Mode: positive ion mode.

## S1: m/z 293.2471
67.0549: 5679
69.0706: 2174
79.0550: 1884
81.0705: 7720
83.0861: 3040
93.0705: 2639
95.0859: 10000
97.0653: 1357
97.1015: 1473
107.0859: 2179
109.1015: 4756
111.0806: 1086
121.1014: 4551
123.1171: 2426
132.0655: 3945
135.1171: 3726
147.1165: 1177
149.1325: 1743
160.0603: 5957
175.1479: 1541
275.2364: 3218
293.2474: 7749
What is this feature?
The ion is C19H33O2+. (p = 1.00). RT = 6.9 min.
Peaks:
- 293.2474 precursor
- 175.1479 C13H19+ loss of C6H14O2
- 149.1325 C11H17+ loss of C8H16O2
- 147.1165 C11H15+ loss of C8H18O2
- 135.1171 C10H15+ loss of C9H18O2
- 123.1171 C9H15+ loss of C10H18O2
- 121.1014 C9H13+ loss of C10H20O2
- 111.0806 C7H11O+ loss of C12H22O
- 109.1015 C8H13+ loss of C11H20O2
- 107.0859 C8H11+ loss of C11H22O2
- 97.1015 C7H13+ loss of C12H20O2
- 97.0653 C6H9O+ loss of C13H24O
- 95.0859 C7H11+ loss of C12H22O2
- 93.0705 C7H9+
- 83.0861 C6H11+
- 81.0705 C6H9+
- 79.0550 C6H7+
- 69.0706 C5H9+
- 67.0549 C5H7+

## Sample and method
Sample origin: Homo sapiens
Mass spectrometer: Q Exactive
Run details: extract: methanol-water (4:1); method: C18 reverse phase, positive mode, Q Exactive; material: blood plasma; clinical group: healthy
Title: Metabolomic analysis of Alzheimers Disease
